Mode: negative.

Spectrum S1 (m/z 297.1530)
59.014 / 5.0 = C2H3O2- | 61.988 / 2.8 | 78.959 / 14.3 | 79.957 / 5.5 |
87.008 / 3.4 | 112.985 / 3.4 | 119.050 / 3.3 | 180.779 / 2.3 |
183.011 / 100.0 = C8H7O3S- loss of C8H18 | 184.019 / 21.9 = C8H8O3S-• | 197.027 / 3.1 | 297.152 / 75.9 = C16H25O3S- precursor
ID: Likely formula C16H26O3S ([M-H]-, ion C16H25O3S-). Likely class: Benzene and substituted derivatives. Retention 4.8 min. Collision energy 35.
Possible structures for C16H26O3S [M-H]- (probability): 4-decan-3-ylbenzenesulfonic acid, CCCCCCCC(CC)c1ccc(S(=O)(=O)O)cc1, p=0.11; 4-decan-2-ylbenzenesulfonic acid, CCCCCCCCC(C)c1ccc(S(=O)(=O)O)cc1, p=0.07; 4-decylbenzenesulfonic acid, CCCCCCCCCCc1ccc(S(=O)(=O)O)cc1, p=0.05; 4-decan-5-ylbenzenesulfonic acid, CCCCCC(CCCC)c1ccc(S(=O)(=O)O)cc1, p=0.04; C10-LAS, CCCCCCC(CCC)c1ccc(S(=O)(=O)O)cc1, p=0.04; other, p=0.69

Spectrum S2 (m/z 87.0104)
41.003 / 47.6 = C2HO- loss of CH2O2 | 41.998 / 1.8 | 43.019 / 74.2 = C2H3O- loss of CO2 | 44.014 / 0.8 |
44.998 / 1.0 | 59.013 / 5.2 = C2H3O2- loss of CO | 87.008 / 100.0 = C3H3O3- precursor
ID: Ion formula C3H3O3-; adduct and structure open. Retention 4.8 min. Collision energy 35.

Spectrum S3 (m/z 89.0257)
41.003 / 24.7 = C2HO- loss of CH4O2 | 43.019 / 100.0 = C2H3O- loss of CH2O2 | 59.014 / 1.4 | 71.013 / 2.1 |
87.008 / 1.8 | 89.024 / 51.5 = C3H5O3- precursor
ID: Ion formula C3H5O3-; adduct and structure open. Retention 4.8 min. Collision energy 35.

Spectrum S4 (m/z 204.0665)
41.998 / 14.9 | 44.998 / 15.2 | 59.013 / 58.3 | 59.894 / 8.9 |
72.993 / 60.3 = C2HO3- loss of C9H9N | 75.009 / 10.3 | 83.930 / 27.8 | 85.049 / 10.3 |
114.936 / 13.5 | 116.050 / 100.0 = C8H6N- loss of C3H4O3 | 128.050 / 46.7 = C9H6N- loss of C2H4O3 | 130.066 / 69.4 = C9H8N- loss of C2H2O3 |
142.066 / 57.5 = C10H8N- loss of CH2O3 | 158.060 / 85.1 = C10H8NO- loss of CH2O2 | 204.066 / 35.7 = C11H10NO3- precursor
ID: [M-H]- of C11H11NO3. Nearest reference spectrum Indolelactic acid, O=C(O)C(O)Cc1c[nH]c2ccccc12; the fit is partial, so an isomer is as likely. Retention 4.8 min. Collision energy 35.

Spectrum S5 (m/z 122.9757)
44.998 / 2.1 | 59.013 / 2.8 | 64.970 / 3.3 | 67.030 / 1.0 |
79.957 / 100.0 | 81.045 / 1.5 | 94.980 / 17.5 = CH3O3S- loss of CO | 122.975 / 9.6 = C2H3O4S- precursor
ID: Likely formula C2H4O4S ([M-H]-, ion C2H3O4S-). Likely class: Organic sulfonic acids and derivatives. Retention 4.8 min. Collision energy 35.
Possible structures for C2H4O4S [M-H]- (probability): Sulfoacetaldehyde, O=CCS(=O)(=O)O, p=0.48; oxirane-2-sulfonic acid, O=S(=O)(O)C1CO1, p=0.04; other, p=0.48

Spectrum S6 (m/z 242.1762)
59.013 / 72.0 = C2H3O2- loss of C11H21NO | 61.988 / 45.5 | 63.064 / 9.2 | 68.995 / 42.3 |
78.959 / 16.5 | 87.008 / 33.2 = C3H3O3- loss of C10H21N | 112.985 / 29.7 | 112.989 / 9.1 |
171.033 / 8.9 | 181.159 / 58.4 = C12H21O- loss of CH3NO2 | 224.165 / 16.2 = C13H22NO2- loss of H2O | 225.149 / 53.4 = C13H21O3- loss of NH3 |
242.175 / 100.0 = C13H24NO3- precursor
ID: Ion formula C13H24NO3-; adduct and structure open. Retention 4.9 min. Collision energy 35.

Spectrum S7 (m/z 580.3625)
78.959 / 3.6 | 87.008 / 3.5 | 152.995 / 1.9 | 168.042 / 2.2 |
224.069 / 8.7 = C7H15NO5P- | 242.079 / 2.3 | 279.232 / 1.5 | 280.235 / 1.8 |
281.247 / 100.0 = C18H33O2- | 281.276 / 1.1 | 506.324 / 13.2 = C25H49NO7P- loss of C3H6O2
ID: Ion formula C28H55NO9P-; adduct and structure open. Retention 4.9 min. Collision energy 35.

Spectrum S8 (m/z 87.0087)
41.003 / 53.5 = C2HO- loss of CH2O2 | 41.998 / 4.3 | 43.018 / 65.0 = C2H3O- loss of CO2 | 44.014 / 1.5 |
44.998 / 1.6 | 59.013 / 5.1 = C2H3O2- loss of CO | 62.053 / 1.2 | 81.942 / 1.0 |
87.008 / 100.0 = C3H3O3- precursor
ID: Ion formula C3H3O3-; adduct and structure open. Retention 4.9 min. Collision energy 35.

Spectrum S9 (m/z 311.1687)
59.013 / 7.2 = C2H3O2- | 71.025 / 23.2 | 72.009 / 1.3 | 74.952 / 1.0 |
79.957 / 3.9 | 87.008 / 1.8 | 91.055 / 29.9 = C7H7- | 111.101 / 1.3 |
112.985 / 1.1 | 113.935 / 1.1 | 118.066 / 4.0 | 119.050 / 1.4 |
137.825 / 1.1 | 146.061 / 7.2 | 147.045 / 18.9 = C9H7O2- loss of C8H20OS | 154.845 / 1.1 |
154.934 / 1.1 | 163.087 / 7.3 | 164.071 / 19.9 | 164.212 / 1.1 |
170.003 / 2.9 | 175.087 / 19.9 | 175.111 / 1.1 | 183.011 / 100.0 = C8H7O3S- loss of C9H20 |
184.019 / 21.3 = C8H8O3S-• | 197.027 / 5.4 = C9H9O3S- loss of C8H18 | 198.035 / 3.6 | 239.074 / 1.1 |
250.121 / 1.2 | 311.168 / 79.8 = C17H27O3S- precursor
ID: Likely formula C17H28O3S ([M-H]-, ion C17H27O3S-). Retention 4.9 min. Collision energy 35.
Possible structures for C17H28O3S [M-H]- (probability): 4-undecan-6-ylbenzenesulfonic acid, CCCCCC(CCCCC)c1ccc(S(=O)(=O)O)cc1, p=0.04; 4-undecan-2-ylbenzenesulfonic acid, CCCCCCCCCC(C)c1ccc(S(=O)(=O)O)cc1, p=0.04; 4-undecan-3-ylbenzenesulfonic acid, CCCCCCCCC(CC)c1ccc(S(=O)(=O)O)cc1, p=0.03; C11-LAS, CCCCCCC(CCCC)c1ccc(S(=O)(=O)O)cc1, p=0.03; other, p=0.86

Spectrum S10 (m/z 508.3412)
78.959 / 6.3 = O3P- | 152.995 / 2.2 | 168.042 / 3.4 | 224.069 / 10.0 = C7H15NO5P- |
242.079 / 2.2 | 281.248 / 1.4 | 282.251 / 1.3 | 283.263 / 100.0 = C18H35O2- |
283.291 / 1.1 | 284.267 / 2.8 | 508.339 / 8.2 = C25H51NO7P- precursor
ID: Ion formula C25H51NO7P-; adduct and structure open. Likely class: Glycerophospholipids. Possibly formed in the source. Retention 4.9 min. Collision energy 35.

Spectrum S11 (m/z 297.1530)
78.959 / 23.1 | 79.957 / 5.8 | 87.009 / 3.5 | 183.011 / 100.0 = C8H7O3S- loss of C8H18 |
184.019 / 23.2 = C8H8O3S-• | 189.886 / 3.2 | 197.027 / 5.5 = C9H9O3S- loss of C7H16 | 225.016 / 3.6 |
283.759 / 3.0 | 297.152 / 73.4 = C16H25O3S- precursor
ID: Likely formula C16H26O3S ([M-H]-, ion C16H25O3S-). Retention 4.9 min. Collision energy 35.
Possible structures for C16H26O3S [M-H]- (probability): 4-decan-3-ylbenzenesulfonic acid, CCCCCCCC(CC)c1ccc(S(=O)(=O)O)cc1, p=0.11; 4-decan-2-ylbenzenesulfonic acid, CCCCCCCCC(C)c1ccc(S(=O)(=O)O)cc1, p=0.07; 4-decylbenzenesulfonic acid, CCCCCCCCCCc1ccc(S(=O)(=O)O)cc1, p=0.05; 4-decan-5-ylbenzenesulfonic acid, CCCCCC(CCCC)c1ccc(S(=O)(=O)O)cc1, p=0.04; C10-LAS, CCCCCCC(CCC)c1ccc(S(=O)(=O)O)cc1, p=0.04; other, p=0.69

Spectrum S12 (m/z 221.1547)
59.013 / 28.4 = C2H3O2- loss of C12H18 | 61.988 / 6.2 | 69.937 / 3.1 | 73.029 / 5.9 = C3H5O2- loss of C11H16 |
123.902 / 6.4 | 150.034 / 3.8 | 164.084 / 6.3 = C10H12O2-• | 205.123 / 3.3 = C13H17O2- loss of CH4 |
214.881 / 3.6 | 221.154 / 100.0 = C14H21O2- precursor
ID: Ion formula C14H21O2-; adduct and structure open. Likely class: Benzene and substituted derivatives. Retention 4.9 min. Collision energy 35.

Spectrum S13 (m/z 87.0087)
41.003 / 26.6 = C2HO- loss of CH2O2 | 43.019 / 100.0 = C2H3O- loss of CO2 | 71.013 / 2.7 | 87.008 / 1.5 = C3H3O3- precursor
ID: Ion formula C3H3O3-; adduct and structure open. Retention 4.9 min. Collision energy 35.

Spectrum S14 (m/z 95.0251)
40.019 / 32.3 = C2H2N- loss of C2HNO | 41.998 / 3.9 | 50.003 / 7.6 = C3N- loss of CH3NO | 52.897 / 1.1 |
53.960 / 1.4 | 59.967 / 1.2 | 65.014 / 2.1 | 66.022 / 2.1 |
67.030 / 100.0 = C3H3N2- loss of CO | 68.014 / 2.1 | 76.970 / 35.2 | 79.005 / 1.5 |
79.957 / 35.8 | 89.975 / 1.2 | 95.025 / 90.4 = C4H3N2O- precursor
ID: Likely formula C4H4N2O ([M-H]-, ion C4H3N2O-). Retention 4.9 min. Collision energy 35.
Possible structures for C4H4N2O [M-H]- (probability): 1H-imidazole-5-carbaldehyde, O=Cc1cnc[nH]1, p=0.24; 2-Hydroxypyrazine, O=c1cncc[nH]1, p=0.03; other, p=0.73

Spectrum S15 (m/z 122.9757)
44.998 / 2.2 | 59.013 / 3.4 | 64.970 / 3.2 | 79.957 / 100.0 |
94.980 / 17.3 = CH3O3S- loss of CO | 122.975 / 10.1 = C2H3O4S- precursor
ID: Likely formula C2H4O4S ([M-H]-, ion C2H3O4S-). Likely class: Organic sulfonic acids and derivatives. Retention 4.9 min. Collision energy 35.
Possible structures for C2H4O4S [M-H]- (probability): Sulfoacetaldehyde, O=CCS(=O)(=O)O, p=0.48; oxirane-2-sulfonic acid, O=S(=O)(O)C1CO1, p=0.04; other, p=0.48

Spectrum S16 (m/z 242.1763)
50.011 / 8.2 | 59.013 / 47.5 = C2H3O2- loss of C11H21NO | 61.988 / 68.2 | 68.995 / 32.7 |
78.959 / 15.3 | 87.008 / 13.2 = C3H3O3- loss of C10H21N | 105.892 / 7.3 | 112.985 / 31.4 |
131.839 / 8.9 | 154.106 / 7.8 | 174.012 / 8.6 | 181.159 / 56.0 = C12H21O- loss of CH3NO2 |
225.149 / 52.0 = C13H21O3- loss of NH3 | 242.175 / 100.0 = C13H24NO3- precursor
ID: Ion formula C13H24NO3-; adduct and structure open. Retention 4.9 min. Collision energy 35.

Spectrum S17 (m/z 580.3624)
78.959 / 3.8 | 87.008 / 1.2 | 152.995 / 1.9 | 168.042 / 2.1 |
224.069 / 9.5 = C7H15NO5P- | 242.079 / 2.2 | 279.232 / 1.8 | 280.235 / 2.0 |
281.247 / 100.0 = C18H33O2- | 281.284 / 1.0 | 282.251 / 1.1 | 506.323 / 14.0 = C25H49NO7P- loss of C3H6O2
ID: Ion formula C28H55NO9P-; adduct and structure open. Retention 4.9 min. Collision energy 35.

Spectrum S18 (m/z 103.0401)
41.003 / 5.4 = C2HO- loss of C2H6O2 | 41.998 / 25.0 | 42.995 / 4.1 | 43.001 / 11.0 |
55.019 / 13.6 = C3H3O- loss of CH4O2 | 57.034 / 10.0 = C3H5O- loss of CH2O2 | 59.013 / 21.7 = C2H3O2- loss of C2H4O | 60.017 / 1.1 |
61.988 / 1.6 | 73.029 / 100.0 = C3H5O2- loss of CH2O | 103.040 / 11.4 = C4H7O3- precursor
ID: Ion formula C4H7O3-; adduct and structure open. Retention 5.0 min. Collision energy 35.

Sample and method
Sample origin: Homo sapiens
Instrument: Thermo Orbitrap Fusion Lumos Tribrid
Study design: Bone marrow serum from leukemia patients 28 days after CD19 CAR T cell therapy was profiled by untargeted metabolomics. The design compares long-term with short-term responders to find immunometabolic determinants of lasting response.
Run details: time: day 28 after CAR T infusion; clinical group: leukemia, short-term responder to CD19 CAR T therapy; treatment: CD19 CAR T cell therapy; material: bone marrow serum; method: HILIC negative
Title: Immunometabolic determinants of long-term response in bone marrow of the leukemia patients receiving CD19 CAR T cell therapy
